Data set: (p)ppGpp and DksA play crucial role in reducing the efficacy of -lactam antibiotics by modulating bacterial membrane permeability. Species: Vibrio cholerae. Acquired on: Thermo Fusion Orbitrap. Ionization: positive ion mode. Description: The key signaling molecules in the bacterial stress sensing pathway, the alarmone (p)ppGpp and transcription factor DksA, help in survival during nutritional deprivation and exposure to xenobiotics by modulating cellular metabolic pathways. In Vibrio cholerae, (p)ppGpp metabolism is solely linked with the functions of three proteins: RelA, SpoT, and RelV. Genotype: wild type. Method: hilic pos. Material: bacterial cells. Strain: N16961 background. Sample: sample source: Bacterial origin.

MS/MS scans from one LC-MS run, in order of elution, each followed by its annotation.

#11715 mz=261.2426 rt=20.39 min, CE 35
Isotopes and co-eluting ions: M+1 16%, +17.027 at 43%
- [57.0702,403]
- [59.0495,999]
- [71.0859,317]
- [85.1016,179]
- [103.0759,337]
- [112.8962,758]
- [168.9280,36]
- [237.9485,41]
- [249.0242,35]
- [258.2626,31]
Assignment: Likely formula C15H32O3 ([M+H]+, ion C15H33O3+).
Peak formulas, by exact mass: 103.0759 = C5H11O2+ | 85.1016 = C6H13+ | 71.0859 = C5H11+ | 59.0495 = C3H7O+ | 57.0702 = C4H9+
Structure candidates for C15H32O3 [M+H]+, most likely first: 0.45 1-[2-(2-methoxyethoxy)ethoxy]decane, CCCCCCCCCCOCCOCCOC | 0.55 other

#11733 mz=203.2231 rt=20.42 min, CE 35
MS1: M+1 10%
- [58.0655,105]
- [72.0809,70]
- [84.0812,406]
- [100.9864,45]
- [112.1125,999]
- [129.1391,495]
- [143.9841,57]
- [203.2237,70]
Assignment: Spermine, C10H26N4, [M+H]+, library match (level 2). SMILES NCCCNCCCCNCCCN A positional isomer or stereoisomer could give the same spectrum.
Peak formulas, by exact mass: 203.2237 = C10H27N4+ (precursor) | 129.1391 = C7H17N2+ (piece *CCCCNCCCN) | 84.0812 = C5H10N+ | 72.0809 = C4H10N+ | 58.0655 = C3H8N+

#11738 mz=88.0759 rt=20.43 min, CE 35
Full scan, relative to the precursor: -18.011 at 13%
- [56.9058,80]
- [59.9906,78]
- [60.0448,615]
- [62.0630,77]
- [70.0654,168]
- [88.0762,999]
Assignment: Likely formula C4H9NO ([M+H]+, ion C4H10NO+).
Peak formulas, by exact mass: 88.0762 = C4H10NO+ (precursor) | 70.0654 = C4H8N+ (loss of H2O) | 60.0448 = C2H6NO+ (loss of C2H4)
Structure candidates for C4H9NO [M+H]+, most likely first: 0.40 N-ethylacetamide, CCNC(C)=O | 0.60 other

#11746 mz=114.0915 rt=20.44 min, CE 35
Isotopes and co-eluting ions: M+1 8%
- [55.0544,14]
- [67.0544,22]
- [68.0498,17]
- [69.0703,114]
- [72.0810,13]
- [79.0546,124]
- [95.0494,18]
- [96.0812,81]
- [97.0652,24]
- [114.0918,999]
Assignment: Composition C6H12NO+; not identified further.
Peak formulas, by exact mass: 114.0918 = C6H12NO+ (precursor) | 97.0652 = C6H9O+ (loss of NH3) | 96.0812 = C6H10N+ (loss of H2O) | 79.0546 = C6H7+ (loss of H2O + NH3) | 72.0810 = C4H10N+ (loss of C2H2O) | 69.0703 = C5H9+ (loss of CH3NO) | 68.0498 = C4H6N+ (loss of C2H6O) | 67.0544 = C5H7+ (loss of CH5NO) | 55.0544 = C4H7+ (loss of C2H5NO)

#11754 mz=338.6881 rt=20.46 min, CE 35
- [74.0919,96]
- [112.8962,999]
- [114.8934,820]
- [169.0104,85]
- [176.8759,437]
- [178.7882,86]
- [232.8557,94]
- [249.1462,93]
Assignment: Not annotated.

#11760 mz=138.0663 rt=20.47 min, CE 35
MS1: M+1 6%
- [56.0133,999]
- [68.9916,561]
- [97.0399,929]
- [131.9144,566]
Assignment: Composition C6H8N3O+; not identified further.
Peak formulas, by exact mass: 97.0399 = C4H5N2O+ (loss of C2H3N) | 56.0133 = C2H2NO+ (loss of C4H6N2)

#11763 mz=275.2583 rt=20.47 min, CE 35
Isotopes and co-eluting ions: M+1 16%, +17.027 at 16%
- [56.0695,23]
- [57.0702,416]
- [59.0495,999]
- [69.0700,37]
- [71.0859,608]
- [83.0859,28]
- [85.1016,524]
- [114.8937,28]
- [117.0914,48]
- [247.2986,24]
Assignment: Likely formula C16H34O3 ([M+H]+, ion C16H35O3+).
Peak formulas, by exact mass: 117.0914 = C6H13O2+ | 85.1016 = C6H13+ | 71.0859 = C5H11+ | 59.0495 = C3H7O+ | 57.0702 = C4H9+
Structure candidates for C16H34O3 [M+H]+, most likely first: 0.11 1-(1-decoxypropan-2-yloxy)propan-2-ol, CCCCCCCCCCOCC(C)OCC(C)O | 0.08 CC(C)CCCC(C)CCOCC(C)OCC(C)O (in silico) | 0.81 other

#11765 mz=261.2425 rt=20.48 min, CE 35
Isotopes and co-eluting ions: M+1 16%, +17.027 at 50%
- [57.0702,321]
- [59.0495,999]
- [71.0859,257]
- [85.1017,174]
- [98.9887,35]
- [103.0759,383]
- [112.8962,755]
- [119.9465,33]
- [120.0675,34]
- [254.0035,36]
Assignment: Likely formula C15H32O3 ([M+H]+, ion C15H33O3+). Likely class: Organooxygen compounds.
Peak formulas, by exact mass: 103.0759 = C5H11O2+ | 85.1017 = C6H13+ | 71.0859 = C5H11+ | 59.0495 = C3H7O+ | 57.0702 = C4H9+
Structure candidates for C15H32O3 [M+H]+, most likely first: 0.45 1-[2-(2-methoxyethoxy)ethoxy]decane, CCCCCCCCCCOCCOCCOC | 0.55 other

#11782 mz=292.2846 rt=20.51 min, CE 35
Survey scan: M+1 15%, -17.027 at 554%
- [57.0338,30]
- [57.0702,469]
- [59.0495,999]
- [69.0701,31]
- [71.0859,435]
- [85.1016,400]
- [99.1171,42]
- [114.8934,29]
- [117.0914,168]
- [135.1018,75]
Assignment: Likely formula C16H34O3 ([M+NH4]+, ion C16H38NO3+).
Peak formulas, by exact mass: 135.1018 = C6H15O3+ | 117.0914 = C6H13O2+ | 99.1171 = C7H15+ | 85.1016 = C6H13+ | 71.0859 = C5H11+ | 59.0495 = C3H7O+ | 57.0702 = C4H9+

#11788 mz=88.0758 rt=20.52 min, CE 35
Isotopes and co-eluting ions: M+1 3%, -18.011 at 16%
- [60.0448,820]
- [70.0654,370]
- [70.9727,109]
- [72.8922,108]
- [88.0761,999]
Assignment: Likely formula C4H9NO ([M+H]+, ion C4H10NO+).
Peak formulas, by exact mass: 88.0761 = C4H10NO+ (precursor) | 70.0654 = C4H8N+ (loss of H2O) | 60.0448 = C2H6NO+ (loss of C2H4)
Structure candidates for C4H9NO [M+H]+, most likely first: 0.12 N-ethylacetamide, CCNC(C)=O | 0.88 other

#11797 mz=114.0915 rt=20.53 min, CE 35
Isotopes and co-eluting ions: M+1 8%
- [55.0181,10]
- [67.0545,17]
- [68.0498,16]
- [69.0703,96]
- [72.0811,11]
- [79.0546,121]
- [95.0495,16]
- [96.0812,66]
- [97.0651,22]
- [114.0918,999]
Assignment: Composition C6H12NO+; not identified further.
Peak formulas, by exact mass: 114.0918 = C6H12NO+ (precursor) | 97.0651 = C6H9O+ (loss of NH3) | 96.0812 = C6H10N+ (loss of H2O) | 79.0546 = C6H7+ (loss of H2O + NH3) | 72.0811 = C4H10N+ (loss of C2H2O) | 69.0703 = C5H9+ (loss of CH3NO) | 68.0498 = C4H6N+ (loss of C2H6O) | 67.0545 = C5H7+ (loss of CH5NO) | 55.0181 = C3H3O+ (loss of C3H9N)

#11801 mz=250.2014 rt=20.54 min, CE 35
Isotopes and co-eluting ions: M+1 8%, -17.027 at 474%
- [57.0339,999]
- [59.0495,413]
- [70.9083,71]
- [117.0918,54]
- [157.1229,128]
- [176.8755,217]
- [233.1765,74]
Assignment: Best ion formula, uncertain: C12H28NO4+.
Peak formulas, by exact mass: 233.1765 = C12H25O4+ (loss of NH3) | 157.1229 = C9H17O2+ (loss of C3H11NO2) | 117.0918 = C6H13O2+ | 59.0495 = C3H7O+ | 57.0339 = C3H5O+

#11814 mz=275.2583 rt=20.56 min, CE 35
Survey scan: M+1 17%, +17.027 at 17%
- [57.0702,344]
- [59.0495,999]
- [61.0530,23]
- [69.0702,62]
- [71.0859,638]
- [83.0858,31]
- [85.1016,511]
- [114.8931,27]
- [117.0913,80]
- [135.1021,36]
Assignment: Likely formula C16H34O3 ([M+H]+, ion C16H35O3+).
Peak formulas, by exact mass: 117.0913 = C6H13O2+ | 85.1016 = C6H13+ | 71.0859 = C5H11+ | 69.0702 = C5H9+ | 59.0495 = C3H7O+ | 57.0702 = C4H9+
Structure candidates for C16H34O3 [M+H]+, most likely first: 0.11 1-(1-decoxypropan-2-yloxy)propan-2-ol, CCCCCCCCCCOCC(C)OCC(C)O | 0.08 CC(C)CCCC(C)CCOCC(C)OCC(C)O (in silico) | 0.81 other

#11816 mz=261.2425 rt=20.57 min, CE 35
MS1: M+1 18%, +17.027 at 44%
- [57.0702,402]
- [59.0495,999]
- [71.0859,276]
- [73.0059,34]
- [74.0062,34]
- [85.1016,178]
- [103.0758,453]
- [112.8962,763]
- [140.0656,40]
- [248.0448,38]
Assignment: Likely formula C15H32O3 ([M+H]+, ion C15H33O3+). Likely class: Organooxygen compounds.
Peak formulas, by exact mass: 103.0758 = C5H11O2+ | 85.1016 = C6H13+ | 71.0859 = C5H11+ | 59.0495 = C3H7O+ | 57.0702 = C4H9+
Structure candidates for C15H32O3 [M+H]+, most likely first: 0.45 1-[2-(2-methoxyethoxy)ethoxy]decane, CCCCCCCCCCOCCOCCOC | 0.55 other

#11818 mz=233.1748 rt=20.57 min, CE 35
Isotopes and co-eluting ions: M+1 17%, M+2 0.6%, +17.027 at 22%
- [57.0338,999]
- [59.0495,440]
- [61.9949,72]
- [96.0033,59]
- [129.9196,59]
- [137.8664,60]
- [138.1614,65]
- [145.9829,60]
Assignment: Composition C12H25O4+; not identified further.
Peak formulas, by exact mass: 59.0495 = C3H7O+ | 57.0338 = C3H5O+
Structure candidates, most likely first: 0.05 Tetrapropylene glycol, CC(O)COC(C)COC(C)COC(C)CO as [M+H-H2O]+ | 0.04 3-[3-(3-prop-2-enoxypropoxy)propoxy]propan-1-ol, C=CCOCCCOCCCOCCCO as [M+H]+ | 0.03 CC=COC(C)COCC(C)OCC(C)O as [M+H]+ (in silico) | 0.88 other

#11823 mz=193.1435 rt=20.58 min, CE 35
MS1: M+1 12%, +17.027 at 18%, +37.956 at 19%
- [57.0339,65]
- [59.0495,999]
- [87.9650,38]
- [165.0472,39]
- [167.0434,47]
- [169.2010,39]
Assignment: Composition C9H21O4+; not identified further.
Peak formulas, by exact mass: 59.0495 = C3H7O+ | 57.0339 = C3H5O+
Structure candidates for C9H20O4 [M+H]+, most likely first: 0.26 2-[2-(2-hydroxypropoxy)propoxy]propan-1-ol, CC(O)COC(C)COC(C)CO | 0.04 CC(CO)OCCCOCCCO (in silico) | 0.03 CCOCCC(OCC)OCCO (in silico) | 0.67 other

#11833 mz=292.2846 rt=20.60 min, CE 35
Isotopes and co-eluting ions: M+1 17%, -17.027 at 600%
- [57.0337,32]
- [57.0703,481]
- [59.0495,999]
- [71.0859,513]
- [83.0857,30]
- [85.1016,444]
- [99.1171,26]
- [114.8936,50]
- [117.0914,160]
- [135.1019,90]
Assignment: Likely formula C16H34O3 ([M+NH4]+, ion C16H38NO3+).
Peak formulas, by exact mass: 135.1019 = C6H15O3+ | 117.0914 = C6H13O2+ | 85.1016 = C6H13+ | 71.0859 = C5H11+ | 59.0495 = C3H7O+ | 57.0703 = C4H9+

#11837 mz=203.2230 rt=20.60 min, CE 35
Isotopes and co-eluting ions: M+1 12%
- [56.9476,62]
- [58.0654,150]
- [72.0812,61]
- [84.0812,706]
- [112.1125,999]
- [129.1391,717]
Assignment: [M+H]+ of Spermine (C10H26N4); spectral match. N(CCCN)CCCCNCCCN.
Peak formulas, by exact mass: 129.1391 = C7H17N2+ (piece *CCCCNCCCN) | 84.0812 = C5H10N+ | 72.0812 = C4H10N+ | 58.0654 = C3H8N+

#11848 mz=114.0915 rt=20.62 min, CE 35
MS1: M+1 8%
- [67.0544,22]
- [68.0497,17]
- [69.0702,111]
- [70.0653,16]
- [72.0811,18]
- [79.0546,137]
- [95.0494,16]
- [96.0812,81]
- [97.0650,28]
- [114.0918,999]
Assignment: Composition C6H12NO+; not identified further.
Peak formulas, by exact mass: 114.0918 = C6H12NO+ (precursor) | 97.0650 = C6H9O+ (loss of NH3) | 96.0812 = C6H10N+ (loss of H2O) | 79.0546 = C6H7+ (loss of H2O + NH3) | 72.0811 = C4H10N+ (loss of C2H2O) | 70.0653 = C4H8N+ (loss of C2H4O) | 69.0702 = C5H9+ (loss of CH3NO) | 68.0497 = C4H6N+ (loss of C2H6O) | 67.0544 = C5H7+ (loss of CH5NO)

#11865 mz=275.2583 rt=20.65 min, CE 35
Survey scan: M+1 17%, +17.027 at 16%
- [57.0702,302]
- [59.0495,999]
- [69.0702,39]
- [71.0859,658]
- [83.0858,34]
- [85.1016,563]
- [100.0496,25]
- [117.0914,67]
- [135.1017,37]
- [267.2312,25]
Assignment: Likely formula C16H34O3 ([M+H]+, ion C16H35O3+).
Peak formulas, by exact mass: 117.0914 = C6H13O2+ | 85.1016 = C6H13+ | 71.0859 = C5H11+ | 59.0495 = C3H7O+ | 57.0702 = C4H9+
Structure candidates for C16H34O3 [M+H]+, most likely first: 0.11 1-(1-decoxypropan-2-yloxy)propan-2-ol, CCCCCCCCCCOCC(C)OCC(C)O | 0.08 CC(C)CCCC(C)CCOCC(C)OCC(C)O (in silico) | 0.81 other

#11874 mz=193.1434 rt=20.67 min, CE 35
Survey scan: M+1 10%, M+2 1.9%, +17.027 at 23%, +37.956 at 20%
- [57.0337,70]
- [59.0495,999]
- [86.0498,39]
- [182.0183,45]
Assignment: Composition C9H21O4+; not identified further.
Peak formulas, by exact mass: 59.0495 = C3H7O+ | 57.0337 = C3H5O+
Structure candidates for C9H20O4 [M+H]+, most likely first: 0.30 2-[2-(2-hydroxypropoxy)propoxy]propan-1-ol, CC(O)COC(C)COC(C)CO | 0.03 CC(CO)OCCCOCCCO (in silico) | 0.67 other

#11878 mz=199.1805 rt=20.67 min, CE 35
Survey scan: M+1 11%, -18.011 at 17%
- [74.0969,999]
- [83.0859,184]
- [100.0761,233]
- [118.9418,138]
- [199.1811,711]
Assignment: Likely formula C11H22N2O ([M+H]+, ion C11H23N2O+). Likely class: Organic carbonic acids and derivatives.
Peak formulas, by exact mass: 199.1811 = C11H23N2O+ (precursor) | 100.0761 = C5H10NO+ (loss of C6H13N) | 83.0859 = C6H11+ | 74.0969 = C4H12N+
Structure candidates for C11H22N2O [M+H]+, most likely first: 0.20 3-cyclohexyl-1,1-diethylurea, CCN(CC)C(=O)NC1CCCCC1 | 0.80 other

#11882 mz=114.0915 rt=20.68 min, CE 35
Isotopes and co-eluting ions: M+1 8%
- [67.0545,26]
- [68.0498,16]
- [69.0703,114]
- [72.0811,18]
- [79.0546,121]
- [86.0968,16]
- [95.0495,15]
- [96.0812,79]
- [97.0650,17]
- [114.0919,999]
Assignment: Composition C6H12NO+; not identified further.
Peak formulas, by exact mass: 114.0919 = C6H12NO+ (precursor) | 97.0650 = C6H9O+ (loss of NH3) | 96.0812 = C6H10N+ (loss of H2O) | 86.0968 = C5H12N+ (loss of CO) | 79.0546 = C6H7+ (loss of H2O + NH3) | 72.0811 = C4H10N+ (loss of C2H2O) | 69.0703 = C5H9+ (loss of CH3NO) | 68.0498 = C4H6N+ (loss of C2H6O) | 67.0545 = C5H7+ (loss of CH5NO)

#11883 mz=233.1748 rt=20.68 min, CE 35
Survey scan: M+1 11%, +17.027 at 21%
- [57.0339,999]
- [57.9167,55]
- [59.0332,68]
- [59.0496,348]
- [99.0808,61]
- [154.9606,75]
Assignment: Composition C12H25O4+; not identified further.
Peak formulas, by exact mass: 99.0808 = C6H11O+ | 59.0496 = C3H7O+ | 57.0339 = C3H5O+
Structure candidates, most likely first: 0.15 C=CCOCC(C)OCC(C)OCC(C)O as [M+H]+ | 0.05 Tetrapropylene glycol, CC(O)COC(C)COC(C)COC(C)CO as [M+H-H2O]+ | 0.80 other

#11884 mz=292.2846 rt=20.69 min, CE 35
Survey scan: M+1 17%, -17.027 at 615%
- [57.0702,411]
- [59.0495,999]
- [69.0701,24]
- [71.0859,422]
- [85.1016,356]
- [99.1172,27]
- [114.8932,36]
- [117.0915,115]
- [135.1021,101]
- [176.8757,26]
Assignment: Likely formula C16H34O3 ([M+NH4]+, ion C16H38NO3+).
Peak formulas, by exact mass: 135.1021 = C6H15O3+ | 117.0915 = C6H13O2+ | 85.1016 = C6H13+ | 71.0859 = C5H11+ | 59.0495 = C3H7O+ | 57.0702 = C4H9+

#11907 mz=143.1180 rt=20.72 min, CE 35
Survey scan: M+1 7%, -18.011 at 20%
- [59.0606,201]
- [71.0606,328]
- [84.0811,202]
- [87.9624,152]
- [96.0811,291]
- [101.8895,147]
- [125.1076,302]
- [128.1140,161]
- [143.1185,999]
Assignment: Composition C7H15N2O+; not identified further.
Peak formulas, by exact mass: 143.1185 = C7H15N2O+ (precursor) | 125.1076 = C7H13N2+ (loss of H2O) | 96.0811 = C6H10N+ (loss of CH5NO) | 84.0811 = C5H10N+ (loss of C2H5NO) | 71.0606 = C3H7N2+ (loss of C4H8O) | 59.0606 = C2H7N2+ (loss of C5H8O)

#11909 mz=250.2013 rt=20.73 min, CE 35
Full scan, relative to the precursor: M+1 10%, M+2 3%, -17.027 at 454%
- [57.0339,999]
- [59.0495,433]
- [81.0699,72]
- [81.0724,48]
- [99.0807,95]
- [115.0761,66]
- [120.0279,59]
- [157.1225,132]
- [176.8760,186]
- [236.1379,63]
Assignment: Best ion formula, uncertain: C12H28NO4+.
Peak formulas, by exact mass: 157.1225 = C9H17O2+ (loss of C3H11NO2) | 115.0761 = C6H11O2+ | 99.0807 = C6H11O+ | 81.0699 = C6H9+ | 59.0495 = C3H7O+ | 57.0339 = C3H5O+

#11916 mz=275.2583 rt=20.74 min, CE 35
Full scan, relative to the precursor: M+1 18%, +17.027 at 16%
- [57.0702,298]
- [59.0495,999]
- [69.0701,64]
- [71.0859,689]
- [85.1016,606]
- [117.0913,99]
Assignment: Likely formula C16H34O3 ([M+H]+, ion C16H35O3+).
Peak formulas, by exact mass: 117.0913 = C6H13O2+ | 85.1016 = C6H13+ | 71.0859 = C5H11+ | 69.0701 = C5H9+ | 59.0495 = C3H7O+ | 57.0702 = C4H9+
Structure candidates for C16H34O3 [M+H]+, most likely first: 0.11 1-(1-decoxypropan-2-yloxy)propan-2-ol, CCCCCCCCCCOCC(C)OCC(C)O | 0.08 CC(C)CCCC(C)CCOCC(C)OCC(C)O (in silico) | 0.81 other

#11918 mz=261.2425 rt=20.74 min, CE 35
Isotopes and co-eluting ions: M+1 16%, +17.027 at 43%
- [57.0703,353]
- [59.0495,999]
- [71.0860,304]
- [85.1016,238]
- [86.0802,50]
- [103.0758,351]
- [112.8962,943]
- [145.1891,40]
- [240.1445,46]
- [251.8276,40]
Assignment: Likely formula C15H32O3 ([M+H]+, ion C15H33O3+).
Peak formulas, by exact mass: 103.0758 = C5H11O2+ | 85.1016 = C6H13+ | 71.0860 = C5H11+ | 59.0495 = C3H7O+ | 57.0703 = C4H9+
Structure candidates for C15H32O3 [M+H]+, most likely first: 0.45 1-[2-(2-methoxyethoxy)ethoxy]decane, CCCCCCCCCCOCCOCCOC | 0.55 other

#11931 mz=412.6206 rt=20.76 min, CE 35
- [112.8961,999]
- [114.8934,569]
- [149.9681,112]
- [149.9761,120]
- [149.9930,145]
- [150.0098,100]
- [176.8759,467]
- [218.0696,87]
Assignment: No confident match or formula.

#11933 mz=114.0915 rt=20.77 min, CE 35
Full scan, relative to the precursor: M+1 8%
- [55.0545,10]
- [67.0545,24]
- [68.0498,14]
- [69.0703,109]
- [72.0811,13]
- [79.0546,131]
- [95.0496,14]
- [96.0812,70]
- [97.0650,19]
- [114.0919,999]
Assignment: Composition C6H12NO+; not identified further.
Peak formulas, by exact mass: 114.0919 = C6H12NO+ (precursor) | 97.0650 = C6H9O+ (loss of NH3) | 96.0812 = C6H10N+ (loss of H2O) | 79.0546 = C6H7+ (loss of H2O + NH3) | 72.0811 = C4H10N+ (loss of C2H2O) | 69.0703 = C5H9+ (loss of CH3NO) | 68.0498 = C4H6N+ (loss of C2H6O) | 67.0545 = C5H7+ (loss of CH5NO) | 55.0545 = C4H7+ (loss of C2H5NO)

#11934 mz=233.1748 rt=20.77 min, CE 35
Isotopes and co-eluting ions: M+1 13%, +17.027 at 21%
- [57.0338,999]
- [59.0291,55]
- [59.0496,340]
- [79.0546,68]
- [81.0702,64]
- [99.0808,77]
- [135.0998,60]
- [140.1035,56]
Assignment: Composition C12H25O4+; not identified further.
Peak formulas, by exact mass: 99.0808 = C6H11O+ | 81.0702 = C6H9+ | 79.0546 = C6H7+ | 59.0496 = C3H7O+ | 57.0338 = C3H5O+
Structure candidates, most likely first: 0.05 C=CCOCC(C)OCC(C)OCC(C)O as [M+H]+ | 0.05 Tetrapropylene glycol, CC(O)COC(C)COC(C)COC(C)CO as [M+H-H2O]+ | 0.90 other

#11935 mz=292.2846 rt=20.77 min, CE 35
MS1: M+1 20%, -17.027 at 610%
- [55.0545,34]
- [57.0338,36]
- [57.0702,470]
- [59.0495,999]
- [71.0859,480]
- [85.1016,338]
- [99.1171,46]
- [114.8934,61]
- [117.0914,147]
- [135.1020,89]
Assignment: Likely formula C16H34O3 ([M+NH4]+, ion C16H38NO3+).
Peak formulas, by exact mass: 135.1020 = C6H15O3+ | 117.0914 = C6H13O2+ | 99.1171 = C7H15+ | 85.1016 = C6H13+ | 71.0859 = C5H11+ | 59.0495 = C3H7O+ | 57.0702 = C4H9+

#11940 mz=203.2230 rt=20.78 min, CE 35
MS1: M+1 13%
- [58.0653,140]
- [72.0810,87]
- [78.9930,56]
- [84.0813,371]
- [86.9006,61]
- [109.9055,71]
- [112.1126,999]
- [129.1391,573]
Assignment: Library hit: Spermine; C10H26N4; [M+H]+; NCCCNCCCCNCCCN.
Peak formulas, by exact mass: 129.1391 = C7H17N2+ (piece *CCCCNCCCN) | 84.0813 = C5H10N+ | 72.0810 = C4H10N+ | 58.0653 = C3H8N+

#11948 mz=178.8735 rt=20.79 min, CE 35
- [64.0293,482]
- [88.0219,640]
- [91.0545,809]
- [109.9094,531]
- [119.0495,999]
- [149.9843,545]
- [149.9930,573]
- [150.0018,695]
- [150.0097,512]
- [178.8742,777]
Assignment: No confident match or formula.

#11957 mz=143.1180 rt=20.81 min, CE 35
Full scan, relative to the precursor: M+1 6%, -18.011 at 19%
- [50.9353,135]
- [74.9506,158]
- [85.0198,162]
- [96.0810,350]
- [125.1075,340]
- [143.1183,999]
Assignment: Composition C7H15N2O+; not identified further.
Peak formulas, by exact mass: 143.1183 = C7H15N2O+ (precursor) | 125.1075 = C7H13N2+ (loss of H2O) | 96.0810 = C6H10N+ (loss of CH5NO)
Structure candidates for C7H14N2O [M+H]+, most likely first: 0.37 OCC12CNCC1CNC2 | 0.05 3,8-diazabicyclo[3.2.1]octan-2-ylmethanol, OCC1NCC2CCC1N2 | 0.58 other

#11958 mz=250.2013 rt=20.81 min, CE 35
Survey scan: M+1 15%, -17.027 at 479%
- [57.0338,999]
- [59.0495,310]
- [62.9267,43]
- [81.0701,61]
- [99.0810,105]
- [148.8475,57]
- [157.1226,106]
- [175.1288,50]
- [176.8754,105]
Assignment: Best ion formula, uncertain: C12H28NO4+.
Peak formulas, by exact mass: 157.1226 = C9H17O2+ (loss of C3H11NO2) | 99.0810 = C6H11O+ | 81.0701 = C6H9+ | 59.0495 = C3H7O+ | 57.0338 = C3H5O+

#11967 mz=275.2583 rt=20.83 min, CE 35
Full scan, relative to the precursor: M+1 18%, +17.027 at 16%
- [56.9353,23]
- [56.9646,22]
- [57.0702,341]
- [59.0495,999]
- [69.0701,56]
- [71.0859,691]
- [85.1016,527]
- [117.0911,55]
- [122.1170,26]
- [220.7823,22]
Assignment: Likely formula C16H34O3 ([M+H]+, ion C16H35O3+).
Peak formulas, by exact mass: 117.0911 = C6H13O2+ | 85.1016 = C6H13+ | 71.0859 = C5H11+ | 69.0701 = C5H9+ | 59.0495 = C3H7O+ | 57.0702 = C4H9+
Structure candidates for C16H34O3 [M+H]+, most likely first: 0.11 1-(1-decoxypropan-2-yloxy)propan-2-ol, CCCCCCCCCCOCC(C)OCC(C)O | 0.08 CC(C)CCCC(C)CCOCC(C)OCC(C)O (in silico) | 0.81 other
